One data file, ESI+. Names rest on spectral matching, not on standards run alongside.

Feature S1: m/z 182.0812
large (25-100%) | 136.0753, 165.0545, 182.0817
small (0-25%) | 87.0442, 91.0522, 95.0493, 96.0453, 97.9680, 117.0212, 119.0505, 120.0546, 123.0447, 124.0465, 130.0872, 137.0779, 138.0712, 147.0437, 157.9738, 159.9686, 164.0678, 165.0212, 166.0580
[M+H]+ of Tyrosine (C9H11NO3); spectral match. NC(Cc1ccc(O)cc1)C(=O)O. (Organic acids and derivatives / Carboxylic acids and derivatives). Eluted at 0.3 min.

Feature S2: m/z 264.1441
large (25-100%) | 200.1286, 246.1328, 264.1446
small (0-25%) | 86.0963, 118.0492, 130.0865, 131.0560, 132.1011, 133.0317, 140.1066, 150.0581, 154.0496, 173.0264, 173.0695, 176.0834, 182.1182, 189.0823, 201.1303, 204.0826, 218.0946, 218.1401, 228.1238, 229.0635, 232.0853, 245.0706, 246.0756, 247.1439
Ion C11H22NO6+, likely [M+H]+ of C11H21NO6; structure open. Likely class: Carboxylic acids and derivatives. Eluted at 0.4 min.
Ranked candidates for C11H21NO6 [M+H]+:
- CC(C)CC(NCC(=O)C(O)C(O)CO)C(=O)O 0.19
- CC(C)CC(NCC1(O)OCC(O)C1O)C(=O)O (in silico) 0.11
- CCC(C)C(NCC(=O)C(O)C(O)CO)C(=O)O 0.04
- something else 0.66

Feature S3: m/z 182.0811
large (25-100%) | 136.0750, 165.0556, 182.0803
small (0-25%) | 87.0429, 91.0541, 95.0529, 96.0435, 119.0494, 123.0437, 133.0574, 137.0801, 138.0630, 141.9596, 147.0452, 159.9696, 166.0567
[M+H]+ of Tyrosine (C9H11NO3); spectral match. Oc1ccc(CC(N)C(=O)O)cc1. Eluted at 0.4 min.

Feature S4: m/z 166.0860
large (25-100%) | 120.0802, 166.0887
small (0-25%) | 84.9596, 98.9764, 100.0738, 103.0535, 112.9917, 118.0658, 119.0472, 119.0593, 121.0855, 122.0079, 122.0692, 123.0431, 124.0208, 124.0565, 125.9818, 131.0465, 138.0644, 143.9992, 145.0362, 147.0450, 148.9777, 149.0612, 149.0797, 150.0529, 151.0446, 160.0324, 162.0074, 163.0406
Composition C9H12NO2+; not identified further. Eluted at 0.4 min.
Ranked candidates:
- Cinnamic acid, O=C(O)C=Cc1ccccc1 as [M+NH4]+ 0.30
- Phenylalanine, NC(Cc1ccccc1)C(=O)O as [M+H]+ 0.10
- something else 0.60

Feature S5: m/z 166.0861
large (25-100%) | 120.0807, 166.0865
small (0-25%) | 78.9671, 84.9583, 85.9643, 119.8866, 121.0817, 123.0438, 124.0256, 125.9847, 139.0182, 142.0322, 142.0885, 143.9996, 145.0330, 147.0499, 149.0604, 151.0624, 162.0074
Ion C9H12NO2+, likely [M+H]+ of C9H11NO2; structure open. Eluted at 0.4 min.
Ranked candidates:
- Phenylalanine, NC(Cc1ccccc1)C(=O)O as [M+H]+ 0.07
- Cinnamic acid, O=C(O)C=Cc1ccccc1 as [M+NH4]+ 0.05
- something else 0.88

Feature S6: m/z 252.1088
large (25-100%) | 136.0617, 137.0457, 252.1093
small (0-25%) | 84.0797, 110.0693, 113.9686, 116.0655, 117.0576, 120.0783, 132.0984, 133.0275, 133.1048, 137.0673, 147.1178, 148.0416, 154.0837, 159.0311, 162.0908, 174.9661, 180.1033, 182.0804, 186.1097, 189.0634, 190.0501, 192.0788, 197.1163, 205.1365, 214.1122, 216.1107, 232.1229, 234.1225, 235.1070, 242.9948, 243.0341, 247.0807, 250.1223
Ion C10H14N5O3+, likely [M+H]+ of C10H13N5O3; structure open. Eluted at 0.5 min.
Ranked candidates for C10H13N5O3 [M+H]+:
- cordycepin, Nc1ncnc2c1ncn2C1OC(CO)CC1O 0.26
- 5'-deoxyadenosine, CC1OC(n2cnc3c(N)ncnc32)C(O)C1O 0.09
- Oxetanocin A, Nc1ncnc2c1ncn2C1OC(CO)C1CO 0.05
- Deoxyadenosine, Nc1ncnc2c1ncn2C1CC(O)C(CO)O1 0.05
- something else 0.55

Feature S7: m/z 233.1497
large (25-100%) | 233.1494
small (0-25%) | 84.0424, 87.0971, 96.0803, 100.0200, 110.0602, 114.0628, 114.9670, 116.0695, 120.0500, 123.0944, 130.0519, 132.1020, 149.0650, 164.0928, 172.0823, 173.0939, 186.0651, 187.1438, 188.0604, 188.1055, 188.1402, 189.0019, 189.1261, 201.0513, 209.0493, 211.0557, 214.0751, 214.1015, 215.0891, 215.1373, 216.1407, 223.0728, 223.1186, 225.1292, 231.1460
Ion C10H21N2O4+, likely [M+H]+ of C10H20N2O4; structure open. Likely class: Carboxylic acids and derivatives. Eluted at 1.5 min.
Ranked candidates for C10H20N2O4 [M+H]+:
- 2-[(3-amino-2-hydroxybutanoyl)amino]-4-methylpentanoic acid, CC(C)CC(NC(=O)C(O)C(C)N)C(=O)O 0.38
- Threonylleucine, CC(C)CC(NC(=O)C(N)C(C)O)C(=O)O 0.08
- something else 0.54

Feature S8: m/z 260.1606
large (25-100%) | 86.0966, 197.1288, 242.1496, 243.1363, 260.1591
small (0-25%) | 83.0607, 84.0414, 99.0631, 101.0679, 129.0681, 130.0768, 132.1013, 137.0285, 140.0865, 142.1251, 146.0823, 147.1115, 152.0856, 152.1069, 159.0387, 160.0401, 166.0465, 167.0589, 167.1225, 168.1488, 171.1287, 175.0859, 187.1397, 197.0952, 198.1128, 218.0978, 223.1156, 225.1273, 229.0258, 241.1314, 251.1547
Composition C11H22N3O4+; not identified further. Eluted at 1.5 min.
Ranked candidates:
- Pyroglutamylleucine, CC(C)CC(NC(=O)C1CCC(=O)N1)C(=O)O as [M+NH4]+ 0.05
- CC(C)CC(NC(=O)CCC(N)C(N)=O)C(=O)O as [M+H]+ (in silico) 0.04
- Gln-Ile, CCC(C)C(NC(=O)C(N)CCC(N)=O)C(=O)O as [M+H]+ 0.03
- something else 0.88

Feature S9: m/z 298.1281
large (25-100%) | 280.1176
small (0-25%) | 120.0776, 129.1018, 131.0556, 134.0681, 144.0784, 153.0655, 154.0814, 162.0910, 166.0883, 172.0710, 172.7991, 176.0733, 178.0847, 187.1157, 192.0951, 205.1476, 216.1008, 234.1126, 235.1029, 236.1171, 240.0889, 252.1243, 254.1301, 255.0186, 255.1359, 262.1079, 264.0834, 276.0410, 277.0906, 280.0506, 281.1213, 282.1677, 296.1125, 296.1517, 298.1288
Composition C14H20NO6+; not identified further. Eluted at 1.6 min.

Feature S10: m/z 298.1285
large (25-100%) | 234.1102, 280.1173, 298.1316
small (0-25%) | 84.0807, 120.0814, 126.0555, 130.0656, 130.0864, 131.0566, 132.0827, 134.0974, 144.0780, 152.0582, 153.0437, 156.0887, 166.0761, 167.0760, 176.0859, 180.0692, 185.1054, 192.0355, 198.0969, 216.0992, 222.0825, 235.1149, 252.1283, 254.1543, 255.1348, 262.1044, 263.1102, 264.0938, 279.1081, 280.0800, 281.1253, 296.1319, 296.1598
Composition C14H20NO6+; not identified further. Eluted at 1.6 min.

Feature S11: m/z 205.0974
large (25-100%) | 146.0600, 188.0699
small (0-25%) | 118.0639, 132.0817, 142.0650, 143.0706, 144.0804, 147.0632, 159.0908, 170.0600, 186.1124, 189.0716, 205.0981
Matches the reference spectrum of Tryptophan. Formula C11H12N2O2, ion [M+H]+, structure NC(Cc1c[nH]c2ccccc12)C(=O)O. Ambiguous: O=C(O)CNCc1c[nH]c2ccccc12 fits too. Compound class: Indoles and derivatives. Eluted at 1.7 min.

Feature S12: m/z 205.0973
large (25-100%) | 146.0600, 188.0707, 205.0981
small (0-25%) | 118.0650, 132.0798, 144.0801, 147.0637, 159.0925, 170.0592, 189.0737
Neutral formula C11H12N2O2 ([M+H]+); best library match Tryptophan, SMILES NC(Cc1c[nH]c2ccccc12)C(=O)O. Alternative with the same formula: O=C(O)CNCc1c[nH]c2ccccc12. Eluted at 1.7 min.

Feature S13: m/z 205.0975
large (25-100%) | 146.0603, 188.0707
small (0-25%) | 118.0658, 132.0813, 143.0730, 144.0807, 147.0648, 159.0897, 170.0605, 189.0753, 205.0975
Neutral formula C11H12N2O2 ([M+H]+); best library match Tryptophan, SMILES NC(Cc1c[nH]c2ccccc12)C(=O)O. Ambiguous: O=C(O)CNCc1c[nH]c2ccccc12 fits too. Compound class: Organoheterocyclic compounds > Indoles and derivatives. Eluted at 1.8 min.

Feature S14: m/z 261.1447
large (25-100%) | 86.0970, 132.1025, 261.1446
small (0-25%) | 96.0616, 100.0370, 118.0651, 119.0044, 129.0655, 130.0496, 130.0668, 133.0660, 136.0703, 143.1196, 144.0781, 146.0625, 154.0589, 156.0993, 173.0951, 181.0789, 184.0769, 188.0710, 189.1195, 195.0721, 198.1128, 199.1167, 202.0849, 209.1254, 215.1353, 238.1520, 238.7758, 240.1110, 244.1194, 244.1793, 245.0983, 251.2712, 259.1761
Ion C11H21N2O5+, likely [M+H]+ of C11H20N2O5; structure open. Eluted at 1.8 min.
Ranked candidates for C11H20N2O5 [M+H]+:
- gamma-Glu-Ile, CCC(C)C(NC(=O)CCC(N)C(=O)O)C(=O)O 0.38
- gamma-Glutamylleucine, CC(C)CC(NC(=O)CCC(N)C(=O)O)C(=O)O 0.15
- something else 0.47

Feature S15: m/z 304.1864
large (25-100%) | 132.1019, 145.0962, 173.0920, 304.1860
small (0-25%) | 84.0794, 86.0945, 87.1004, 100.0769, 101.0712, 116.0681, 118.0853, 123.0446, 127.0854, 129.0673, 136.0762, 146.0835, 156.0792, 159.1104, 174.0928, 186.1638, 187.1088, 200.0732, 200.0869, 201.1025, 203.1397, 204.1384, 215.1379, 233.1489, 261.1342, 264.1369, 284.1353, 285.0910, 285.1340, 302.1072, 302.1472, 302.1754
Ion C13H26N3O5+, likely [M+H]+ of C13H25N3O5; structure open. Eluted at 1.9 min.

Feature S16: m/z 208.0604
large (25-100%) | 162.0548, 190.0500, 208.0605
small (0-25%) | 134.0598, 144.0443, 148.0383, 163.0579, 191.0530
Composition C10H10NO4+; not identified further. Eluted at 2.0 min.

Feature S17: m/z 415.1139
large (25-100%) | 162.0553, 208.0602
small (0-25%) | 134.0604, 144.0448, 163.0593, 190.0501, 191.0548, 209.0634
Composition C20H19N2O8+; not identified further. Eluted at 2.0 min.

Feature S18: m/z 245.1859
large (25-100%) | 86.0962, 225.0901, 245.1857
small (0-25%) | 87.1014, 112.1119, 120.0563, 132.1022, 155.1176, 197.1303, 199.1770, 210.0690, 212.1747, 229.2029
Ion C12H25N2O3+, likely [M+H]+ of C12H24N2O3; structure open. Likely class: Carboxylic acids and derivatives. Eluted at 2.3 min.

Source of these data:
Sample origin: Mus musculus
Instrument: maXis
Preparation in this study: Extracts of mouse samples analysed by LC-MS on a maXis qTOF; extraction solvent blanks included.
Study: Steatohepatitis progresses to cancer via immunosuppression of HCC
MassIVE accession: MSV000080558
